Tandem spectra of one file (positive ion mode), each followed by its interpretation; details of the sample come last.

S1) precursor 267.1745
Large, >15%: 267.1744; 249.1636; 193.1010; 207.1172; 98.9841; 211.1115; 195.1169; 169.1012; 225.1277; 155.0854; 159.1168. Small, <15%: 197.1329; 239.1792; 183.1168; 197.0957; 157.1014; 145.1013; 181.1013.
The ion is C19H23O+. It comes off at 11.4 min.
Assigned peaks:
145.1013 C11H13+
155.0854 C12H11+
157.1014 C12H13+
159.1168 C12H15+
169.1012 C13H13+
181.1013 C14H13+
183.1168 C14H15+
193.1010 C15H13+
195.1169 C15H15+
197.0957 C14H13O+
197.1329 C15H17+
207.1172 C16H15+
211.1115 C15H15O+
225.1277 C16H17O+
239.1792 C18H23+
249.1636 C19H21+
267.1744 precursor

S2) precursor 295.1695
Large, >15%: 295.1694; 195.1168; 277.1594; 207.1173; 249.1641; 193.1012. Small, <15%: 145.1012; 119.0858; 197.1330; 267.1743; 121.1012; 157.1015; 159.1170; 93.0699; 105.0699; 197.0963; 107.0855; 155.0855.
The ion is C20H23O2+. It comes off at 11.5 min.
Assigned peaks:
93.0699 C7H9+
105.0699 C8H9+
107.0855 C8H11+
119.0858 C9H11+
121.1012 C9H13+
145.1012 C11H13+
155.0855 C12H11+
157.1015 C12H13+
159.1170 C12H15+
193.1012 C15H13+
195.1168 C15H15+
197.0963 C14H13O+
197.1330 C15H17+
207.1173 C16H15+
249.1641 C19H21+
267.1743 C19H23O+
277.1594 C20H21O+
295.1694 precursor

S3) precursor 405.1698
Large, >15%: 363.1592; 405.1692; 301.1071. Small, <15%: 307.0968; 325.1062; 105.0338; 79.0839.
The ion is C25H25O5+. It comes off at 12.6 min.
Structure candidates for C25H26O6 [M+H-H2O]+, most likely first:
0.11 CC1Oc2c(c(O)c3c(c2C(CC(=O)O)c2ccccc2)OC(C)(C)C=C3)C(=O)C1C
0.06 CC1Oc2c3c(c(C(CC(=O)O)c4ccccc4)c(O)c2C(=O)C1C)OC(C)(C)C=C3
0.83 none of these
Assigned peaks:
301.1071 C17H17O5+
307.0968 C19H15O4+
325.1062 C19H17O5+
363.1592 C23H23O4+
405.1692 precursor

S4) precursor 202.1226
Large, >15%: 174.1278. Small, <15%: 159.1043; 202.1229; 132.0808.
The ion is C13H16NO+. It comes off at 10.9 min.
Assigned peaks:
132.0808 C9H10N+
159.1043 C11H13N+•
174.1278 C12H16N+
202.1229 precursor

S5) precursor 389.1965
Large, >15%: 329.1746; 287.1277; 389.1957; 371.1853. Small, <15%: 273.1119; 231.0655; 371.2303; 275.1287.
Neutral formula C22H28O6 ([M+H]+); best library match 3-(5-hydroxy-2,2,7,8-tetramethyl-6-oxo-7,8-dihydropyrano[3,2-g]chromen-10-yl)hexanoic acid, SMILES CCCC(CC(=O)O)c1c2c(c(O)c3c1OC(C)C(C)C3=O)C=CC(C)(C)O2. Alternative with the same formula: 3-[(2R,3S)-5-hydroxy-2,3,8,8-tetramethyl-4-oxo-2,3-dihydropyrano[2,3-h]chromen-6-yl]hexanoic acid (CCCC(CC(=O)O)c1c(O)c2c(c3c1OC(C)(C)C=C3)OC(C)C(C)C2=O). Compound class: Benzopyrans. It comes off at 13.1 min.
Assigned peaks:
231.0655 C13H11O4+
273.1119 C16H17O4+
275.1287 C16H19O4+
287.1277 C17H19O4+
329.1746 C20H25O4+
371.1853 C22H27O5+
389.1957 precursor

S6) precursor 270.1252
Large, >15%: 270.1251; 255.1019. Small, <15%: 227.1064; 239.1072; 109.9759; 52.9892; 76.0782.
Unassigned. It comes off at 10.4 min.

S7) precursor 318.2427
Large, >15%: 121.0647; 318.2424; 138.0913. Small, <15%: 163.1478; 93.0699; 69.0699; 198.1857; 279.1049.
The ion is C20H32NO2+. It comes off at 11.5 min.
Assigned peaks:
121.0647 C8H9O+
138.0913 C8H12NO+
318.2424 precursor

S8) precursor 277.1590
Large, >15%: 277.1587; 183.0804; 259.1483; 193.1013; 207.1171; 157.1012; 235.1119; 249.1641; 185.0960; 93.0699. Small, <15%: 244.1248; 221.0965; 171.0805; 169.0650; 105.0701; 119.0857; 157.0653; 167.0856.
The ion is C20H21O+. Possibly an in-source product of S2. It comes off at 11.4 min.
Assigned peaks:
93.0699 C7H9+
105.0701 C8H9+
119.0857 C9H11+
157.0653 C11H9O+
157.1012 C12H13+
167.0856 C13H11+
169.0650 C12H9O+
171.0805 C12H11O+
183.0804 C13H11O+
185.0960 C13H13O+
193.1013 C15H13+
207.1171 C16H15+
221.0965 C16H13O+
235.1119 C17H15O+
244.1248 C19H16+•
249.1641 C19H21+
259.1483 C20H19+
277.1587 precursor

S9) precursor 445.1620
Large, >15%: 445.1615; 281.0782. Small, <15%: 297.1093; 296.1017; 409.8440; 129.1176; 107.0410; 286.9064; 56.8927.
Ion C25H26NaO6+, likely [M+Na]+ of C25H26O6; structure open. This ion alone may not settle the call. It comes off at 13.1 min.
Assigned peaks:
281.0782 C15H14NaO4+
296.1017 C16H17NaO4+•
297.1093 C16H18NaO4+
445.1615 precursor

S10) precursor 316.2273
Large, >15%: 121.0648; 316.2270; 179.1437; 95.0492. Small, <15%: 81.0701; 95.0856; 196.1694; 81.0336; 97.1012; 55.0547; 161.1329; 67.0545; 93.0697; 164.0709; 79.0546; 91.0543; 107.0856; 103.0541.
Ion C20H30NO2+, likely [M+H]+ of C20H29NO2; structure open. Class: Phenols. It comes off at 12.4 min.
Assigned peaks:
55.0547 C4H7+
67.0545 C5H7+
79.0546 C6H7+
81.0336 C5H5O+
81.0701 C6H9+
91.0543 C7H7+
93.0697 C7H9+
95.0492 C6H7O+
95.0856 C7H11+
97.1012 C7H13+
103.0541 C8H7+
107.0856 C8H11+
121.0648 C8H9O+
161.1329 C12H17+
164.0709 C9H10NO2+
179.1437 C12H19O+
196.1694 C12H22NO+
316.2270 precursor

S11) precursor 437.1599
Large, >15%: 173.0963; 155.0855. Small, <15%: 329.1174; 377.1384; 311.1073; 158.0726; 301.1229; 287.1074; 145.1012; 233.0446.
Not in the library, but it fragments like methyl 3-(3,4-dihydroxyphenyl)-2-[(2,2-dimethylchromen-6-yl)methyl]-4-methoxy-5-oxofuran-2-carboxylate (COC(=O)C1(Cc2ccc3c(c2)C=CC(C)(C)O3)OC(=O)C(OC)=C1c1ccc(O)c(O)c1) offset by -15.9949 = -O. That gives C25H24O7 ([M+H]+). Probably one oxygen fewer (a deoxy form); the site is not known. It comes off at 10.9 min.
Assigned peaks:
145.1012 C11H13+
155.0855 C12H11+
173.0963 C12H13O+
287.1074 C20H15O2+
301.1229 C21H17O2+
311.1073 C22H15O2+
329.1174 C22H17O3+
377.1384 C23H21O5+

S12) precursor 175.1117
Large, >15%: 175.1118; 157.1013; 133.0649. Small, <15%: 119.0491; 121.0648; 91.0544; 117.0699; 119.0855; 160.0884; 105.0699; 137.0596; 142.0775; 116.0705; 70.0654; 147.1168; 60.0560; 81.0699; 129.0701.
The ion is C12H15O+. It comes off at 10.8 min.
Assigned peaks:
81.0699 C6H9+
91.0544 C7H7+
105.0699 C8H9+
117.0699 C9H9+
119.0491 C8H7O+
119.0855 C9H11+
121.0648 C8H9O+
129.0701 C10H9+
133.0649 C9H9O+
147.1168 C11H15+
157.1013 C12H13+
160.0884 C11H12O+•
175.1118 precursor

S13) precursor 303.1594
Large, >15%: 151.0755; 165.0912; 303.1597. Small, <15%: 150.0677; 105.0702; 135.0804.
Ion C18H23O4+, likely [M+H]+ of C18H22O4; structure open. Class: Stilbenes. It comes off at 10.5 min.
Structure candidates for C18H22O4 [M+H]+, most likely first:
0.24 Gigantol tetramethyl ether, COc1cc(CCc2ccc(OC)c(OC)c2)cc(OC)c1
0.07 1-[2-(3,5-dimethoxyphenyl)ethyl]-3,5-dimethoxybenzene, COc1cc(CCc2cc(OC)cc(OC)c2)cc(OC)c1
0.03 COc1cc(Cc2c(C)cc(OC)cc2OC)cc(OC)c1
0.66 none of these
Assigned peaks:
105.0702 C8H9+
135.0804 C9H11O+
151.0755 C9H11O2+
165.0912 C10H13O2+
303.1597 precursor

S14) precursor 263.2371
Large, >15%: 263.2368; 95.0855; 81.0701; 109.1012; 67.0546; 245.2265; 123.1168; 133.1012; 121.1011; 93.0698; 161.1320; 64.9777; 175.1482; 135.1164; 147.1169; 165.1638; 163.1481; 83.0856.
The ion is C18H31O+. Class: Fatty Acyls. It comes off at 12.6 min.
Assigned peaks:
67.0546 C5H7+
81.0701 C6H9+
83.0856 C6H11+
93.0698 C7H9+
95.0855 C7H11+
109.1012 C8H13+
121.1011 C9H13+
123.1168 C9H15+
133.1012 C10H13+
135.1164 C10H15+
147.1169 C11H15+
161.1320 C12H17+
163.1481 C12H19+
165.1638 C12H21+
175.1482 C13H19+
245.2265 C18H29+
263.2368 precursor

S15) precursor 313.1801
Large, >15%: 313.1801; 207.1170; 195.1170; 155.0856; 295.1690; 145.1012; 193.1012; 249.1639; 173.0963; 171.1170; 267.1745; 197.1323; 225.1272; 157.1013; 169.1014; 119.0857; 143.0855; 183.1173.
The ion is C20H25O3+. It comes off at 11.4 min.
Assigned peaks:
119.0857 C9H11+
143.0855 C11H11+
145.1012 C11H13+
155.0856 C12H11+
157.1013 C12H13+
169.1014 C13H13+
171.1170 C13H15+
173.0963 C12H13O+
183.1173 C14H15+
193.1012 C15H13+
195.1170 C15H15+
197.1323 C15H17+
207.1170 C16H15+
225.1272 C16H17O+
249.1639 C19H21+
267.1745 C19H23O+
295.1690 C20H23O2+
313.1801 precursor

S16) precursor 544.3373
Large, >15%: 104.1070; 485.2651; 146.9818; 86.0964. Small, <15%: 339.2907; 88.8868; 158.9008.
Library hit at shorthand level: LPC 18:1 | C26H52NO7P | [M+Na]+. Double-bond position and branching are not determined. It comes off at 12.6 min.
Assigned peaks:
86.0964 C5H12N+
104.1070 C5H14NO+
146.9818 C2H5NaO4P+
485.2651 C23H43NaO7P+

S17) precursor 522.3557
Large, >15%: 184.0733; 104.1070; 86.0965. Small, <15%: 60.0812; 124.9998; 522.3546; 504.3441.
Level 3: LPC 18:1 | C26H52NO7P | [M+H]+. Double-bond position and branching are not determined. It comes off at 12.5 min.
Assigned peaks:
60.0812 C3H10N+
86.0965 C5H12N+
104.1070 C5H14NO+
124.9998 C2H6O4P+
184.0733 C5H15NO4P+
504.3441 C26H51NO6P+
522.3546 precursor

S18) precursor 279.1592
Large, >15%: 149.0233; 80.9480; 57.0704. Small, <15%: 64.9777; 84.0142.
Ion C16H23O4+, likely [M+H]+ of C16H22O4; structure open. It comes off at 13.1 min.
Structure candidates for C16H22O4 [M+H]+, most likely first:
0.39 O=C1CCC2(CC1)OOC1(O2)C2CC3CC(C2)CC1C3
0.12 Dibutyl phthalate, CCCCOC(=O)c1ccccc1C(=O)OCCCC
0.05 Diisobutyl phthalate, CC(C)COC(=O)c1ccccc1C(=O)OCC(C)C
0.44 none of these
Assigned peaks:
57.0704 C4H9+
149.0233 C8H5O3+

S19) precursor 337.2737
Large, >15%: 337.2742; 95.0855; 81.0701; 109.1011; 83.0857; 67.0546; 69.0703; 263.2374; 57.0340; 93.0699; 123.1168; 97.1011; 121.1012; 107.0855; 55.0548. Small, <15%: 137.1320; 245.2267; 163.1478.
Lipid MG 18:2 (C21H38O4, [M+H-H2O]+); chains and positions are not fixed. It comes off at 12.6 min.
Assigned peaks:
55.0548 C4H7+
57.0340 C3H5O+
67.0546 C5H7+
69.0703 C5H9+
81.0701 C6H9+
83.0857 C6H11+
93.0699 C7H9+
95.0855 C7H11+
97.1011 C7H13+
107.0855 C8H11+
109.1011 C8H13+
121.1012 C9H13+
123.1168 C9H15+
137.1320 C10H17+
163.1478 C12H19+
245.2267 C18H29+
263.2374 C18H31O+
337.2742 precursor

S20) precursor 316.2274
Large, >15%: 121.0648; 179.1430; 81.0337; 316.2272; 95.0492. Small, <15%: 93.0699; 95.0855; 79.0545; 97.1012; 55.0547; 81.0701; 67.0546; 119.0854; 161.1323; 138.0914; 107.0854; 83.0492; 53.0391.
The ion is C20H30NO2+. Class: Phenols. It comes off at 11.9 min.
Assigned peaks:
53.0391 C4H5+
55.0547 C4H7+
67.0546 C5H7+
79.0545 C6H7+
81.0337 C5H5O+
81.0701 C6H9+
83.0492 C5H7O+
93.0699 C7H9+
95.0492 C6H7O+
95.0855 C7H11+
97.1012 C7H13+
107.0854 C8H11+
119.0854 C9H11+
121.0648 C8H9O+
138.0914 C8H12NO+
161.1323 C12H17+
179.1430 C12H19O+
316.2272 precursor

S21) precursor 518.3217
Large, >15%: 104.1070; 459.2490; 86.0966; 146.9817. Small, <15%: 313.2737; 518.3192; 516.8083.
C24H50NO7P, seen as [M+Na]+: LPC 16:0. Branching and the place of the chain on the backbone are not determined. Belongs to lysophosphatidylcholine. It comes off at 12.0 min.
Assigned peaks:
86.0966 C5H12N+
104.1070 C5H14NO+
146.9817 C2H5NaO4P+
313.2737 C19H37O3+
459.2490 C21H41NaO7P+
518.3192 precursor

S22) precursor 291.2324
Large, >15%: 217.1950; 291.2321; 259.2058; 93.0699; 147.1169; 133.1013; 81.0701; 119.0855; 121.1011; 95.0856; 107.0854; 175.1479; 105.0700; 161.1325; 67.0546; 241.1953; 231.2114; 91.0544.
The ion is C19H31O2+. It comes off at 10.5 min.
Assigned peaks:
67.0546 C5H7+
81.0701 C6H9+
91.0544 C7H7+
93.0699 C7H9+
95.0856 C7H11+
105.0700 C8H9+
107.0854 C8H11+
119.0855 C9H11+
121.1011 C9H13+
133.1013 C10H13+
147.1169 C11H15+
161.1325 C12H17+
175.1479 C13H19+
217.1950 C16H25+
231.2114 C17H27+
241.1953 C18H25+
259.2058 C18H27O+
291.2321 precursor

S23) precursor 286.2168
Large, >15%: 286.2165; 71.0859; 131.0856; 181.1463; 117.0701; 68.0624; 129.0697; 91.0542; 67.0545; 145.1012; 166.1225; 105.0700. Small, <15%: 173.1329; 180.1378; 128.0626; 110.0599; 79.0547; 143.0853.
Ion C19H28NO+, likely [M+H]+ of C19H27NO; structure open. It comes off at 12.6 min.
Assigned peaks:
67.0545 C5H7+
71.0859 C5H11+
79.0547 C6H7+
91.0542 C7H7+
105.0700 C8H9+
110.0599 C6H8NO+
117.0701 C9H9+
128.0626 C10H8+•
129.0697 C10H9+
131.0856 C10H11+
143.0853 C11H11+
145.1012 C11H13+
166.1225 C10H16NO+
173.1329 C13H17+
180.1378 C11H18NO+
286.2165 precursor

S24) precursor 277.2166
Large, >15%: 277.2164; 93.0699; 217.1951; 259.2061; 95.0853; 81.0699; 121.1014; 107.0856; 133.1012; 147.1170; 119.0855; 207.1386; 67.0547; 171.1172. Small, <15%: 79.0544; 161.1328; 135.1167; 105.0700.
The ion is C18H29O2+. It comes off at 10.5 min.
Assigned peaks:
67.0547 C5H7+
79.0544 C6H7+
81.0699 C6H9+
93.0699 C7H9+
95.0853 C7H11+
105.0700 C8H9+
107.0856 C8H11+
119.0855 C9H11+
121.1014 C9H13+
133.1012 C10H13+
135.1167 C10H15+
147.1170 C11H15+
161.1328 C12H17+
207.1386 C13H19O2+
217.1951 C16H25+
259.2061 C18H27O+
277.2164 precursor

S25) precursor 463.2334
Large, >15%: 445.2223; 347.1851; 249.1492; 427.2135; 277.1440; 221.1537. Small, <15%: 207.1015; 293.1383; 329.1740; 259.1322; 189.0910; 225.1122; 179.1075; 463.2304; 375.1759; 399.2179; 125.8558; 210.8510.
Tentative composition C25H35O8+. It comes off at 11.7 min.
Assigned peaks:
179.1075 C11H15O2+
189.0910 C12H13O2+
207.1015 C12H15O3+
221.1537 C14H21O2+
225.1122 C12H17O4+
249.1492 C15H21O3+
259.1322 C16H19O3+
277.1440 C16H21O4+
293.1383 C16H21O5+
329.1740 C20H25O4+
347.1851 C20H27O5+
445.2223 C25H33O7+
463.2304 precursor

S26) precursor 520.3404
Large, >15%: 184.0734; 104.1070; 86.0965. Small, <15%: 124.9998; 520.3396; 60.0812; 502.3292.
Level 3: LPC 18:2 | C26H50NO7P | [M+H]+. It comes off at 11.3 min.
Assigned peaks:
60.0812 C3H10N+
86.0965 C5H12N+
104.1070 C5H14NO+
124.9998 C2H6O4P+
184.0734 C5H15NO4P+
520.3396 precursor

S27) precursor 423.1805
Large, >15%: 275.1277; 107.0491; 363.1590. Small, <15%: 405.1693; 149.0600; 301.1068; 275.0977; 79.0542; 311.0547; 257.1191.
Ion C25H27O6+, likely [M+H]+ of C25H26O6; structure open. Class: Benzopyrans. It comes off at 12.5 min.
Structure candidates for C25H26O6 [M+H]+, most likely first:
0.19 CC1Oc2c3c(c(C(CC(=O)O)c4ccccc4)c(O)c2C(=O)C1C)OC(C)(C)C=C3
0.19 CC1Oc2c(c(O)c3c(c2C(CC(=O)O)c2ccccc2)OC(C)(C)C=C3)C(=O)C1C
0.62 none of these
Assigned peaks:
79.0542 C6H7+
107.0491 C7H7O+
149.0600 C9H9O2+
275.1277 C16H19O4+
301.1068 C17H17O5+
363.1590 C23H23O4+
405.1693 C25H25O5+

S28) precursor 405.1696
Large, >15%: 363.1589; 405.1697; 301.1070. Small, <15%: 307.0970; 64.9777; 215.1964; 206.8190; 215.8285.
The ion is C25H25O5+. It comes off at 13.2 min.
Structure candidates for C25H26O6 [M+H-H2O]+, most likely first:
0.11 CC1Oc2c(c(O)c3c(c2C(CC(=O)O)c2ccccc2)OC(C)(C)C=C3)C(=O)C1C
0.06 CC1Oc2c3c(c(C(CC(=O)O)c4ccccc4)c(O)c2C(=O)C1C)OC(C)(C)C=C3
0.83 none of these
Assigned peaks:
301.1070 C17H17O5+
307.0970 C19H15O4+
363.1589 C23H23O4+
405.1697 precursor

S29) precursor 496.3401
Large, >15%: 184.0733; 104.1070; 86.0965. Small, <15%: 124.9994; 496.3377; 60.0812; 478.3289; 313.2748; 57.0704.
LPC 16:0, C24H50NO7P, [M+H]+; lysophosphatidylcholine by its class-specific fragments. It comes off at 11.9 min.
Assigned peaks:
60.0812 C3H10N+
86.0965 C5H12N+
104.1070 C5H14NO+
124.9994 C2H6O4P+
184.0733 C5H15NO4P+
478.3289 C24H49NO6P+
496.3377 precursor

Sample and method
MS platform: Q Exactive
Preparation in this study: Natural product library plates analysed by LC-MS/MS, Q Exactive, positive ionisation mode.
Study design: A library of natural product samples arranged in multi-well plates was profiled by LC-MS/MS in positive mode on a Q Exactive for GNPS spectral library building. No treatment comparison is designed.
Method: Q Exactive, positive mode
Material: natural product library plate
Project: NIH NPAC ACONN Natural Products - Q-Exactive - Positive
